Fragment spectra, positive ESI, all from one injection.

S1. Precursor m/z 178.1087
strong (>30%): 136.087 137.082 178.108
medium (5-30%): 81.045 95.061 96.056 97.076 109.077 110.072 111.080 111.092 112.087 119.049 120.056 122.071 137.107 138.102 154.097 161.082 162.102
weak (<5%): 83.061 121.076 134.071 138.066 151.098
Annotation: Ion formula C8H12N5+; adduct and structure open. (p = 1.00). tR 7.7 min.
Assigned peaks: 178.108 = C8H12N5+ precursor | 161.082 = C8H9N4+ | 151.098 = C7H11N4+ | 138.102 = C7H12N3+ | 137.082 = C6H9N4+ | 136.087 = C7H10N3+ | 134.071 = C7H8N3+ | 122.071 = C6H8N3+ | 121.076 = C7H9N2+ | 120.056 = C6H6N3+ | 112.087 = C5H10N3+ | 111.092 = C6H11N2+ | 110.072 = C5H8N3+ | 109.077 = C6H9N2+ | 97.076 = C5H9N2+ | 96.056 = C4H6N3+ | 95.061 = C5H7N2+ | 83.061 = C4H7N2+ | 81.045 = C4H5N2+

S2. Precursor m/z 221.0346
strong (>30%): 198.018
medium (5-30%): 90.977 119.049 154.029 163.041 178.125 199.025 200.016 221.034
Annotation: No annotation. tR 8.6 min.

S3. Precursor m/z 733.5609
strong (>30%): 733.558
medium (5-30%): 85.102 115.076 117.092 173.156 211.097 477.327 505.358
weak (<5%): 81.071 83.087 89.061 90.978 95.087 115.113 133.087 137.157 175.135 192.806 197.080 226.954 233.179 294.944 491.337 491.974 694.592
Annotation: Unassigned. tR 7.6 min.

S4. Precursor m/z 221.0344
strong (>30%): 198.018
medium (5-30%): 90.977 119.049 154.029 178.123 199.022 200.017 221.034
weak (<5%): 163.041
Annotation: Not annotated. tR 8.1 min.

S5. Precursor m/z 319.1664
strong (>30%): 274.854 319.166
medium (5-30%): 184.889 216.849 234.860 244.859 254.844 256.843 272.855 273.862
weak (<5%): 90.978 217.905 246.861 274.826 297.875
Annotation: Not annotated. tR 7.8 min.

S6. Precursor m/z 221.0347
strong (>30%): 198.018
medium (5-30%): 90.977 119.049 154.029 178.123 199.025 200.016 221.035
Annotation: No annotation. tR 8.3 min.

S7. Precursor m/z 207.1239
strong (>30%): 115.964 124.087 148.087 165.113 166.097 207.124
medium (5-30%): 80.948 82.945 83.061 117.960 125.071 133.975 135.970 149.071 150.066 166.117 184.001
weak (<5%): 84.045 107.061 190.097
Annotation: Ion formula C10H15N4O+; adduct and structure open. (p = 0.95). tR 7.8 min.
Assigned peaks: 207.124 = C10H15N4O+ precursor | 190.097 = C10H12N3O+ | 166.097 = C8H12N3O+ | 165.113 = C8H13N4+ | 150.066 = C7H8N3O+ | 149.071 = C8H9N2O+ | 148.087 = C8H10N3+ | 125.071 = C6H9N2O+ | 124.087 = C6H10N3+ | 107.061 = C6H7N2+ | 84.045 = C4H6NO+ | 83.061 = C4H7N2+

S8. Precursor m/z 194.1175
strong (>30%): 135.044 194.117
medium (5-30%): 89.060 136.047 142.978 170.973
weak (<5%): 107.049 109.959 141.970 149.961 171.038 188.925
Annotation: Ion formula C11H16NO2+; adduct and structure open. (p = 0.99). tR 8.7 min.
Assigned peaks: 194.117 = C11H16NO2+ precursor | 135.044 = C8H7O2+ | 107.049 = C7H7O+

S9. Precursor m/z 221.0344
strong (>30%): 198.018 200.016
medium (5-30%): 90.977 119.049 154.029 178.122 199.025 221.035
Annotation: Unassigned. tR 8.4 min.

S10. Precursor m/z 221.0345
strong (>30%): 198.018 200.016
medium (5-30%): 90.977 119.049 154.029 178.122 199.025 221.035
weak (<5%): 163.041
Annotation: Unknown. tR 8.2 min.

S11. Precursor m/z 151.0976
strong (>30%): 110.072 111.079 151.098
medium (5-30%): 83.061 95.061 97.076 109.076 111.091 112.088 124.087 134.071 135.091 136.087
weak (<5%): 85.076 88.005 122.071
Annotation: Ion formula C7H11N4+; adduct and structure open. (p = 0.99). tR 7.6 min.
Assigned peaks: 151.098 = C7H11N4+ precursor | 134.071 = C7H8N3+ | 124.087 = C6H10N3+ | 122.071 = C6H8N3+ | 112.088 = C5H10N3+ | 111.091 = C6H11N2+ | 110.072 = C5H8N3+ | 109.076 = C6H9N2+ | 97.076 = C5H9N2+ | 95.061 = C5H7N2+ | 85.076 = C4H9N2+ | 83.061 = C4H7N2+

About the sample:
Listed for the study as a whole: Homo sapiens, environmental samples
Acquired on: Orbitrap (Q-Exactive)
Preparation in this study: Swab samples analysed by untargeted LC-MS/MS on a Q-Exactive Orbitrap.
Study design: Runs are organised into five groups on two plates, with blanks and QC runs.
This injection: material: swab
Accession: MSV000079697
